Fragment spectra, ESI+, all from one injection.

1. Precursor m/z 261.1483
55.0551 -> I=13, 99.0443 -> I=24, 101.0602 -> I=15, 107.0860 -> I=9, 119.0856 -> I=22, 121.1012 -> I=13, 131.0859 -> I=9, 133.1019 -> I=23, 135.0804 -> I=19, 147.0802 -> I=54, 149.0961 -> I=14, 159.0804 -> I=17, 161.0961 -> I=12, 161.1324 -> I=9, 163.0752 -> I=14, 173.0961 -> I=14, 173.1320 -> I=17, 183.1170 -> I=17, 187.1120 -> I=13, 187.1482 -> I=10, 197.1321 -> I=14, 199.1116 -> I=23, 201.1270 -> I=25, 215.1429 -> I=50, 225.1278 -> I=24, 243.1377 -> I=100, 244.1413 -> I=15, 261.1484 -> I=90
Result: Likely formula C16H20O3 ([M+H]+, ion C16H21O3+). (p = 0.79). Retention time: 5.9 min.
Fragment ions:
- 55.0551 C4H7+
- 99.0443 C5H7O2+
- 101.0602 C5H9O2+
- 107.0860 C8H11+
- 119.0856 C9H11+
- 131.0859 C10H11+
- 133.1019 C10H13+
- 135.0804 C9H11O+
- 147.0802 C10H11O+
- 149.0961 C10H13O+
- 159.0804 C11H11O+
- 161.0961 C11H13O+
- 161.1324 C12H17+
- 163.0752 C10H11O2+
- 173.0961 C12H13O+
- 173.1320 C13H17+
- 183.1170 C14H15+
- 187.1120 C13H15O+
- 187.1482 C14H19+
- 197.1321 C15H17+
- 199.1116 C14H15O+
- 201.1270 C14H17O+
- 215.1429 C15H19O+
- 225.1278 C16H17O+
- 243.1377 C16H19O2+
- 261.1484 C16H21O3+ (precursor)
Candidates, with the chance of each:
- CC(O)C=CC1C=CC(=O)C1=CCCCCCC(=O)O as [M+H-H2O]+ 0.06
- CC=CCC1C=CC(=O)C1=CCC1CCCC(=O)O1 as [M+H]+ 0.05
- other 0.89

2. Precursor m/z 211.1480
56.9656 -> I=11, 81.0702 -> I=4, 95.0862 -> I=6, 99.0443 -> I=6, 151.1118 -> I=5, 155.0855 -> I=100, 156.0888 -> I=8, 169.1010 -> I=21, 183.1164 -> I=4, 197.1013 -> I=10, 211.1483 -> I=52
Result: Composition C16H19+; not identified further. (p = 0.99). Retention time: 5.9 min.
Fragment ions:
- 81.0702 C6H9+
- 95.0862 C7H11+
- 155.0855 C12H11+
- 169.1010 C13H13+
- 183.1164 C14H15+
- 211.1483 C16H19+ (precursor)

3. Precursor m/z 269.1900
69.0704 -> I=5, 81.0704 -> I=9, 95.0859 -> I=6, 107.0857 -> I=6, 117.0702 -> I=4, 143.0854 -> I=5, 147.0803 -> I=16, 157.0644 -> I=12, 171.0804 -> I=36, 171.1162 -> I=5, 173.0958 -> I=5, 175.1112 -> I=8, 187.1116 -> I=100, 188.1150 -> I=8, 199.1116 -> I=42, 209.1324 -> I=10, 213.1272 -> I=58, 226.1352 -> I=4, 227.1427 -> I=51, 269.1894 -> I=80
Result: Composition C19H25O+; not identified further. Class: Prenol lipids. (p = 1.00). Retention time: 6.0 min.
Fragment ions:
- 69.0704 C5H9+
- 81.0704 C6H9+
- 95.0859 C7H11+
- 107.0857 C8H11+
- 117.0702 C9H9+
- 143.0854 C11H11+
- 147.0803 C10H11O+
- 157.0644 C11H9O+
- 171.0804 C12H11O+
- 171.1162 C13H15+
- 173.0958 C12H13O+
- 175.1112 C12H15O+
- 187.1116 C13H15O+
- 199.1116 C14H15O+
- 209.1324 C16H17+
- 213.1272 C15H17O+
- 227.1427 C16H19O+
- 269.1894 C19H25O+ (precursor)

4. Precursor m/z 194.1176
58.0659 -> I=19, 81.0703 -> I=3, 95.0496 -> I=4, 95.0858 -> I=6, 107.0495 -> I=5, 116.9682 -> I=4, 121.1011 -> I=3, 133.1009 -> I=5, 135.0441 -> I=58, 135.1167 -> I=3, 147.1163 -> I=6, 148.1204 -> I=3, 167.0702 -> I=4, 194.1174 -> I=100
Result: Composition C11H16NO2+; not identified further. (p = 1.00). Retention time: 6.2 min.
Fragment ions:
- 58.0659 C3H8N+
- 81.0703 C6H9+
- 95.0496 C6H7O+
- 95.0858 C7H11+
- 107.0495 C7H7O+
- 133.1009 C10H13+
- 135.0441 C8H7O2+
- 135.1167 C10H15+
- 194.1174 C11H16NO2+ (precursor)
Candidates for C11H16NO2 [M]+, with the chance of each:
- (4-carboxyphenyl)methyl-trimethylazanium, C[N+](C)(C)Cc1ccc(C(=O)O)cc1 0.30
- other 0.70

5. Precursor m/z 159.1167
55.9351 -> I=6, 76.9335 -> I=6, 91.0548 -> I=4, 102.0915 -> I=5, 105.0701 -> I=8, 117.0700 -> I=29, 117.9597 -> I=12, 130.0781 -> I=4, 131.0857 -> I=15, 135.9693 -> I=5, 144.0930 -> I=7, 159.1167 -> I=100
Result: Composition C12H15+; not identified further. May be an in-source fragment. (p = 1.00). Retention time: 6.2 min.
Fragment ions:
- 91.0548 C7H7+
- 105.0701 C8H9+
- 117.0700 C9H9+
- 130.0781 C10H10+•
- 131.0857 C10H11+
- 144.0930 C11H12+•
- 159.1167 C12H15+ (precursor)

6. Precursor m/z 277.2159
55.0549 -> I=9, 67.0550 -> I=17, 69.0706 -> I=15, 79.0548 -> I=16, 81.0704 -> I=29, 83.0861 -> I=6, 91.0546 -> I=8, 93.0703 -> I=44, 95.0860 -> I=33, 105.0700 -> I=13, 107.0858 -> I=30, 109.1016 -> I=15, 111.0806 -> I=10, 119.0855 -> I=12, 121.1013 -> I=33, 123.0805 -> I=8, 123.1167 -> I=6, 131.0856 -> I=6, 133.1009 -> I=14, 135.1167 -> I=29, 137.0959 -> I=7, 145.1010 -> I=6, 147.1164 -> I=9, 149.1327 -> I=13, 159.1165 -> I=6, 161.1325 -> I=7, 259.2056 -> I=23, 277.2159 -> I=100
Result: Composition C18H29O2+; not identified further. (p = 1.00). Retention time: 6.4 min.
Fragment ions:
- 55.0549 C4H7+
- 67.0550 C5H7+
- 69.0706 C5H9+
- 79.0548 C6H7+
- 81.0704 C6H9+
- 83.0861 C6H11+
- 91.0546 C7H7+
- 93.0703 C7H9+
- 95.0860 C7H11+
- 105.0700 C8H9+
- 107.0858 C8H11+
- 109.1016 C8H13+
- 111.0806 C7H11O+
- 119.0855 C9H11+
- 123.0805 C8H11O+
- 123.1167 C9H15+
- 131.0856 C10H11+
- 133.1009 C10H13+
- 135.1167 C10H15+
- 137.0959 C9H13O+
- 145.1010 C11H13+
- 147.1164 C11H15+
- 149.1327 C11H17+
- 159.1165 C12H15+
- 161.1325 C12H17+
- 259.2056 C18H27O+
- 277.2159 C18H29O2+ (precursor)

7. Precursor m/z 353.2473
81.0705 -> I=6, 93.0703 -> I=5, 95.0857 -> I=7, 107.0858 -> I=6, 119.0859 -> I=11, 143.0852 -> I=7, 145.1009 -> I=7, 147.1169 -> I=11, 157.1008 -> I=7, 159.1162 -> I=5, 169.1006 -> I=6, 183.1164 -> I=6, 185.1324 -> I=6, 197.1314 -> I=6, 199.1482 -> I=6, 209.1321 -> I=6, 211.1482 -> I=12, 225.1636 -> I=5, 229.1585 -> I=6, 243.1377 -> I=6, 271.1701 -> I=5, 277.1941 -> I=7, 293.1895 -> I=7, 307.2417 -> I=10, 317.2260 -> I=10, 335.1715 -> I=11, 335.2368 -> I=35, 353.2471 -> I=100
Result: Composition C24H33O2+; not identified further. Class: Steroids and steroid derivatives. (p = 1.00). Retention time: 6.5 min.
Fragment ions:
- 81.0705 C6H9+
- 93.0703 C7H9+
- 95.0857 C7H11+
- 107.0858 C8H11+
- 119.0859 C9H11+
- 143.0852 C11H11+
- 145.1009 C11H13+
- 147.1169 C11H15+
- 157.1008 C12H13+
- 159.1162 C12H15+
- 169.1006 C13H13+
- 183.1164 C14H15+
- 185.1324 C14H17+
- 199.1482 C15H19+
- 209.1321 C16H17+
- 211.1482 C16H19+
- 225.1636 C17H21+
- 229.1585 C16H21O+
- 243.1377 C16H19O2+
- 271.1701 C18H23O2+
- 293.1895 C21H25O+
- 307.2417 C23H31+
- 317.2260 C24H29+
- 335.2368 C24H31O+
- 353.2471 C24H33O2+ (precursor)

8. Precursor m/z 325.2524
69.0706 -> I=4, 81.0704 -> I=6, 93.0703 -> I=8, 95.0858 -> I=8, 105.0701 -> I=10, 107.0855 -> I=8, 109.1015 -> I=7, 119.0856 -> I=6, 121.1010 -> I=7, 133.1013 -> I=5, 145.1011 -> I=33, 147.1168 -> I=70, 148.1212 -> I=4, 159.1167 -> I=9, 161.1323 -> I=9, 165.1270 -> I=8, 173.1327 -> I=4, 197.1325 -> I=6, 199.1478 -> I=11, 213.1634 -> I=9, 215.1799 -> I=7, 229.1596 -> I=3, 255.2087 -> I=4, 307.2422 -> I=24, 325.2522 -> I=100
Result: Composition C23H33O+; not identified further. (p = 0.99). Retention time: 6.5 min.
Fragment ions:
- 69.0706 C5H9+
- 81.0704 C6H9+
- 93.0703 C7H9+
- 95.0858 C7H11+
- 105.0701 C8H9+
- 107.0855 C8H11+
- 109.1015 C8H13+
- 119.0856 C9H11+
- 133.1013 C10H13+
- 145.1011 C11H13+
- 147.1168 C11H15+
- 159.1167 C12H15+
- 161.1323 C12H17+
- 165.1270 C11H17O+
- 173.1327 C13H17+
- 197.1325 C15H17+
- 199.1478 C15H19+
- 213.1634 C16H21+
- 215.1799 C16H23+
- 229.1596 C16H21O+
- 307.2422 C23H31+
- 325.2522 C23H33O+ (precursor)

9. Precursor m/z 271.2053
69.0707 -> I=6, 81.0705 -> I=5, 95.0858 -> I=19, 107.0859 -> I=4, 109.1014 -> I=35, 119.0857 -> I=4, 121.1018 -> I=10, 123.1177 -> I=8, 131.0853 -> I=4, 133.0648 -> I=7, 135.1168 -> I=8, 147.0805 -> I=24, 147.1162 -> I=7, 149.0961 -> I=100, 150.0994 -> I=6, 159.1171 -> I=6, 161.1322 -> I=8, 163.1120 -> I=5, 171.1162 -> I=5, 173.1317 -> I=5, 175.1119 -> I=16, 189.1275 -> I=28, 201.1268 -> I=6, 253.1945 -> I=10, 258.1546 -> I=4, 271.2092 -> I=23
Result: Composition C19H27O+; not identified further. (p = 1.00). Retention time: 6.6 min.
Fragment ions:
- 69.0707 C5H9+
- 81.0705 C6H9+
- 95.0858 C7H11+
- 107.0859 C8H11+
- 109.1014 C8H13+
- 119.0857 C9H11+
- 123.1177 C9H15+
- 131.0853 C10H11+
- 133.0648 C9H9O+
- 135.1168 C10H15+
- 147.0805 C10H11O+
- 147.1162 C11H15+
- 149.0961 C10H13O+
- 159.1171 C12H15+
- 161.1322 C12H17+
- 163.1120 C11H15O+
- 171.1162 C13H15+
- 175.1119 C12H15O+
- 189.1275 C13H17O+
- 201.1268 C14H17O+
- 253.1945 C19H25+
- 271.2092 C19H27O+ (precursor)
Candidates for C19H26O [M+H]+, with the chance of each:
- C=C1CCCC2(C)c3ccc(C(C)C)c(O)c3CCC12 0.05
- CC1=CCCC2(C)c3cc(O)c(C(C)C)cc3CCC12 0.05
- other 0.90

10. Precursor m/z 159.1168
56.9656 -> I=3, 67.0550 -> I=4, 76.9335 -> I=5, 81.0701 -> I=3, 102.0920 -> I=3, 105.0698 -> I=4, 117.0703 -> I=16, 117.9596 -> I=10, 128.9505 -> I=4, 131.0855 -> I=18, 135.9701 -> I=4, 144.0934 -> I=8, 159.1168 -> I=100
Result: Composition C12H15+; not identified further. (p = 1.00). Retention time: 6.8 min.
Fragment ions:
- 67.0550 C5H7+
- 81.0701 C6H9+
- 105.0698 C8H9+
- 117.0703 C9H9+
- 131.0855 C10H11+
- 144.0934 C11H12+•
- 159.1168 C12H15+ (precursor)

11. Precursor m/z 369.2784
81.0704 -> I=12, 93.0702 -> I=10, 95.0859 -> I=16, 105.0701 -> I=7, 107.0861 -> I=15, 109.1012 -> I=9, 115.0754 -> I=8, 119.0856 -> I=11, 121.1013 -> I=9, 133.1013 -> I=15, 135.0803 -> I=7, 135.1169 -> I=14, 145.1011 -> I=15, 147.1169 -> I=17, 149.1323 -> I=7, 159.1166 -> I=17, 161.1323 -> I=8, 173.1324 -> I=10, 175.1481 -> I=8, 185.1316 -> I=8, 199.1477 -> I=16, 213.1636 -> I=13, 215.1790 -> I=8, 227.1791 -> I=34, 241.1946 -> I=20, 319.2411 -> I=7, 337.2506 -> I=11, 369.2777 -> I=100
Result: Likely formula C25H40O4 ([M+H-2H2O]+, ion C25H37O2+). Class: Steroids and steroid derivatives. (p = 0.82). Retention time: 6.8 min.
Fragment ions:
- 81.0704 C6H9+
- 93.0702 C7H9+
- 95.0859 C7H11+
- 105.0701 C8H9+
- 107.0861 C8H11+
- 109.1012 C8H13+
- 115.0754 C6H11O2+
- 119.0856 C9H11+
- 133.1013 C10H13+
- 135.0803 C9H11O+
- 135.1169 C10H15+
- 145.1011 C11H13+
- 147.1169 C11H15+
- 149.1323 C11H17+
- 159.1166 C12H15+
- 161.1323 C12H17+
- 173.1324 C13H17+
- 175.1481 C13H19+
- 199.1477 C15H19+
- 213.1636 C16H21+
- 215.1790 C16H23+
- 227.1791 C17H23+
- 241.1946 C18H25+
- 369.2777 C25H37O2+ (precursor)

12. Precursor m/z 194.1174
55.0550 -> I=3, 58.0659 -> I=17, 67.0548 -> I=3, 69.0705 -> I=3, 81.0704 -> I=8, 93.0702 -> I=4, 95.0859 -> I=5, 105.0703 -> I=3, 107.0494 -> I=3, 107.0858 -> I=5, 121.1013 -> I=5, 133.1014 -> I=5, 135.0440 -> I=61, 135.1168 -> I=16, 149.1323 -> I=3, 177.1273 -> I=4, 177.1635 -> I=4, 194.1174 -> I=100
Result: Composition C11H16NO2+; not identified further. (p = 1.00). Retention time: 6.9 min.
Fragment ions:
- 55.0550 C4H7+
- 58.0659 C3H8N+
- 67.0548 C5H7+
- 69.0705 C5H9+
- 81.0704 C6H9+
- 93.0702 C7H9+
- 95.0859 C7H11+
- 105.0703 C8H9+
- 107.0494 C7H7O+
- 107.0858 C8H11+
- 133.1014 C10H13+
- 135.0440 C8H7O2+
- 135.1168 C10H15+
- 194.1174 C11H16NO2+ (precursor)
Candidates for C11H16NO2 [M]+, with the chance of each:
- (4-carboxyphenyl)methyl-trimethylazanium, C[N+](C)(C)Cc1ccc(C(=O)O)cc1 0.30
- other 0.70

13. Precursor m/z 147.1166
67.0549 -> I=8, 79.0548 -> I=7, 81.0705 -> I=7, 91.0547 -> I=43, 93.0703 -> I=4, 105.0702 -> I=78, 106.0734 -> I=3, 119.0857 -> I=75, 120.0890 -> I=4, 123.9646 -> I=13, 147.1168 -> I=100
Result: Composition C11H15+; not identified further. (p = 1.00). Retention time: 7.1 min.
Fragment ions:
- 67.0549 C5H7+
- 79.0548 C6H7+
- 81.0705 C6H9+
- 91.0547 C7H7+
- 93.0703 C7H9+
- 105.0702 C8H9+
- 119.0857 C9H11+
- 147.1168 C11H15+ (precursor)

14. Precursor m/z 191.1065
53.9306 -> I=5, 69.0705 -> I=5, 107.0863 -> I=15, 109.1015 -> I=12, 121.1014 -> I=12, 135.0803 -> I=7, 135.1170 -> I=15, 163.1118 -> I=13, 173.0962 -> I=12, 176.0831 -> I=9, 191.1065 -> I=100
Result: Composition C12H15O2+; not identified further. (p = 1.00). Retention time: 7.2 min.
Fragment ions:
- 69.0705 C5H9+
- 107.0863 C8H11+
- 109.1015 C8H13+
- 135.0803 C9H11O+
- 135.1170 C10H15+
- 163.1118 C11H15O+
- 173.0962 C12H13O+
- 176.0831 C11H12O2+•
- 191.1065 C12H15O2+ (precursor)

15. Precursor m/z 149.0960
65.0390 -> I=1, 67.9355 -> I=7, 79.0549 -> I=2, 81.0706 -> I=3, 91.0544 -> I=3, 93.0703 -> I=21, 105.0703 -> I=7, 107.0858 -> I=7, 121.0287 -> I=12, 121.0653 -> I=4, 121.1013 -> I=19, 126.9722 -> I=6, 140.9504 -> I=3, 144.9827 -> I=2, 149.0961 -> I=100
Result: Composition C10H13O+; not identified further. (p = 1.00). Retention time: 7.3 min.
Fragment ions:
- 65.0390 C5H5+
- 79.0549 C6H7+
- 81.0706 C6H9+
- 91.0544 C7H7+
- 93.0703 C7H9+
- 105.0703 C8H9+
- 107.0858 C8H11+
- 121.0653 C8H9O+
- 149.0961 C10H13O+ (precursor)

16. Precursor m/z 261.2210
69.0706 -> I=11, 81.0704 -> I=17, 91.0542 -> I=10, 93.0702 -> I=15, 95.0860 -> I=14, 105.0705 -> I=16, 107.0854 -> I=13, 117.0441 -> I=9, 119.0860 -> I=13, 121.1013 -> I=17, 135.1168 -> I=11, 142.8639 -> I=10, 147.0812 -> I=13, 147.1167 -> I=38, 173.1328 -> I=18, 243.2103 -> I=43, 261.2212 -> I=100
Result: Composition C18H29O+; not identified further. (p = 1.00). Retention time: 7.7 min.
Fragment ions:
- 69.0706 C5H9+
- 81.0704 C6H9+
- 91.0542 C7H7+
- 93.0702 C7H9+
- 95.0860 C7H11+
- 105.0705 C8H9+
- 107.0854 C8H11+
- 119.0860 C9H11+
- 135.1168 C10H15+
- 147.0812 C10H11O+
- 147.1167 C11H15+
- 173.1328 C13H17+
- 243.2103 C18H27+
- 261.2212 C18H29O+ (precursor)

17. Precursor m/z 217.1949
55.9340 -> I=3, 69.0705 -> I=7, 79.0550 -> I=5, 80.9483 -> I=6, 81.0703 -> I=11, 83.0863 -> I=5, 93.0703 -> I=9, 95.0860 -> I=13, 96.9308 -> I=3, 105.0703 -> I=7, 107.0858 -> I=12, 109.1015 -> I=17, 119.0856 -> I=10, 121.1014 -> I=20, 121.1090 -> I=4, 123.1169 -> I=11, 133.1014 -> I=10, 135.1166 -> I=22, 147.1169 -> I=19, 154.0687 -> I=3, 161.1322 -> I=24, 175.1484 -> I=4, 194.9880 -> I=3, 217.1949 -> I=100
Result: Composition C16H25+; not identified further. (p = 1.00). Retention time: 7.7 min.
Fragment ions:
- 69.0705 C5H9+
- 79.0550 C6H7+
- 81.0703 C6H9+
- 83.0863 C6H11+
- 93.0703 C7H9+
- 95.0860 C7H11+
- 105.0703 C8H9+
- 107.0858 C8H11+
- 109.1015 C8H13+
- 119.0856 C9H11+
- 123.1169 C9H15+
- 133.1014 C10H13+
- 135.1166 C10H15+
- 147.1169 C11H15+
- 161.1322 C12H17+
- 175.1484 C13H19+
- 217.1949 C16H25+ (precursor)

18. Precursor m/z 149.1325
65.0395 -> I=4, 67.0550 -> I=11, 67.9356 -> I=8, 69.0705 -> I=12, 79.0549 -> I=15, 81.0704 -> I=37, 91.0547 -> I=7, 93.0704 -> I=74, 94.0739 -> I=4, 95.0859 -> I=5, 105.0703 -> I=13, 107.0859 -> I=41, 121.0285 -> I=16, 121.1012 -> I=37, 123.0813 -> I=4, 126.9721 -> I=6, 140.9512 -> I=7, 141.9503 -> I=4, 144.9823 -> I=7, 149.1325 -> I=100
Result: Composition C11H17+; not identified further. (p = 1.00). Retention time: 7.7 min.
Fragment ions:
- 65.0395 C5H5+
- 67.0550 C5H7+
- 69.0705 C5H9+
- 79.0549 C6H7+
- 81.0704 C6H9+
- 91.0547 C7H7+
- 93.0704 C7H9+
- 95.0859 C7H11+
- 105.0703 C8H9+
- 107.0859 C8H11+
- 149.1325 C11H17+ (precursor)

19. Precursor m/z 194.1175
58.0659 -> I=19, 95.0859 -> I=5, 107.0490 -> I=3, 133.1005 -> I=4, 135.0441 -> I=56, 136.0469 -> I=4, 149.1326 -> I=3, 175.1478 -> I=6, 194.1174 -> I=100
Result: Composition C11H16NO2+; not identified further. (p = 1.00). Retention time: 7.9 min.
Fragment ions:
- 58.0659 C3H8N+
- 95.0859 C7H11+
- 107.0490 C7H7O+
- 133.1005 C10H13+
- 135.0441 C8H7O2+
- 194.1174 C11H16NO2+ (precursor)
Candidates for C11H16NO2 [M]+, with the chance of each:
- (4-carboxyphenyl)methyl-trimethylazanium, C[N+](C)(C)Cc1ccc(C(=O)O)cc1 0.30
- other 0.70

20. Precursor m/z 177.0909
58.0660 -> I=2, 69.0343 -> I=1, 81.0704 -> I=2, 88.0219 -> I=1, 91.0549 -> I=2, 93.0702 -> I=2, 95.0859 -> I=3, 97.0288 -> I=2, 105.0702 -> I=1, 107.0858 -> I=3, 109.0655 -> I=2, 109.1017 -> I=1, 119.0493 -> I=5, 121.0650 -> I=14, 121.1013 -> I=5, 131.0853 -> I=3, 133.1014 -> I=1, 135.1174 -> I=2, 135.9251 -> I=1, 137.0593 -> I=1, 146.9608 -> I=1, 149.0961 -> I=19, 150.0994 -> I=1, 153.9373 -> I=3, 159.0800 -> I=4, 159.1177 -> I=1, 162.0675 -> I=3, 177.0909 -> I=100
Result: Composition C11H13O2+; not identified further. (p = 1.00). Retention time: 7.9 min.
Fragment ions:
- 69.0343 C4H5O+
- 81.0704 C6H9+
- 91.0549 C7H7+
- 93.0702 C7H9+
- 95.0859 C7H11+
- 97.0288 C5H5O2+
- 105.0702 C8H9+
- 107.0858 C8H11+
- 109.0655 C7H9O+
- 119.0493 C8H7O+
- 121.0650 C8H9O+
- 131.0853 C10H11+
- 133.1014 C10H13+
- 137.0593 C8H9O2+
- 149.0961 C10H13O+
- 159.0800 C11H11O+
- 162.0675 C10H10O2+•
- 177.0909 C11H13O2+ (precursor)

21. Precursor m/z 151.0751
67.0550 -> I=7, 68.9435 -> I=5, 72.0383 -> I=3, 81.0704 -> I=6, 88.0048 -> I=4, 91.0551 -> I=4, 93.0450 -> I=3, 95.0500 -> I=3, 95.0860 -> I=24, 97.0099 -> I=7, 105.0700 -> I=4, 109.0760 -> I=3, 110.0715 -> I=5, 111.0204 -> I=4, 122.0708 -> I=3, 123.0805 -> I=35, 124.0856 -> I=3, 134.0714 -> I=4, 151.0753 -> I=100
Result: Composition C9H11O2+; not identified further. (p = 0.99). Retention time: 8.2 min.
Fragment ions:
- 67.0550 C5H7+
- 81.0704 C6H9+
- 91.0551 C7H7+
- 95.0500 C6H7O+
- 95.0860 C7H11+
- 105.0700 C8H9+
- 123.0805 C8H11O+
- 151.0753 C9H11O2+ (precursor)

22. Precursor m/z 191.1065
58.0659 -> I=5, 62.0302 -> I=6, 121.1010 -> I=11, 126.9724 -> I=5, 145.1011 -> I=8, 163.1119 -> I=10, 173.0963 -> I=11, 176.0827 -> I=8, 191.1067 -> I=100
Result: Composition C12H15O2+; not identified further. (p = 0.98). Retention time: 8.4 min.
Fragment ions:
- 145.1011 C11H13+
- 163.1119 C11H15O+
- 173.0963 C12H13O+
- 176.0827 C11H12O2+•
- 191.1067 C12H15O2+ (precursor)
Candidates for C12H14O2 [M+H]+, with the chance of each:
- 2,2,3,5-tetramethyl-1-benzofuran-4-one, CC1=CC=C2OC(C)(C)C(C)=C2C1=O 0.09
- O=C1C=C(O)C2C1C1CCC2C12CC2 0.05
- 2-ethylidene-3,4-dimethylideneocta-5,7-dienoic acid, C=CC=CC(=C)C(=C)C(=CC)C(=O)O 0.05
- other 0.81

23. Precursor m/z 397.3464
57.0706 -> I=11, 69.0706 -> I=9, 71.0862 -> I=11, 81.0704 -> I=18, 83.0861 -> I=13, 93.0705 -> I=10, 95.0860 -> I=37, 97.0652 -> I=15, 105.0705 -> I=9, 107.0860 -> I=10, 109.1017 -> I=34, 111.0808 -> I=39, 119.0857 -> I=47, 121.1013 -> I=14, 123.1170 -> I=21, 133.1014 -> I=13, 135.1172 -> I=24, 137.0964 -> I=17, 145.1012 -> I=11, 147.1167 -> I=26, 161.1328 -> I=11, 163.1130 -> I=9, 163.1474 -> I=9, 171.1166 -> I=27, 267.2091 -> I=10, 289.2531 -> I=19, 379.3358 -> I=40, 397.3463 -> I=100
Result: Composition C28H45O+; not identified further. Class: Steroids and steroid derivatives. (p = 1.00). Retention time: 8.8 min.
Fragment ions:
- 57.0706 C4H9+
- 69.0706 C5H9+
- 71.0862 C5H11+
- 81.0704 C6H9+
- 83.0861 C6H11+
- 93.0705 C7H9+
- 95.0860 C7H11+
- 97.0652 C6H9O+
- 105.0705 C8H9+
- 107.0860 C8H11+
- 109.1017 C8H13+
- 111.0808 C7H11O+
- 119.0857 C9H11+
- 123.1170 C9H15+
- 133.1014 C10H13+
- 135.1172 C10H15+
- 137.0964 C9H13O+
- 145.1012 C11H13+
- 147.1167 C11H15+
- 161.1328 C12H17+
- 163.1474 C12H19+
- 171.1166 C13H15+
- 289.2531 C20H33O+
- 379.3358 C28H43+
- 397.3463 C28H45O+ (precursor)

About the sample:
Source: Rattus norvegicus
Instrument: Q Exactive
Method: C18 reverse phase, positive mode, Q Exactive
Treatment: prebiotic diet (GOS and polydextrose)
Extract: methanol-water methanol-water (1:1)
Time: time point 2
Strain: Sprague Dawley
Latitude and longitude as deposited: 42.06 N, 87.67 W
Material: feces
Data set: ONR Primary - Stool and Plasma
Keywords: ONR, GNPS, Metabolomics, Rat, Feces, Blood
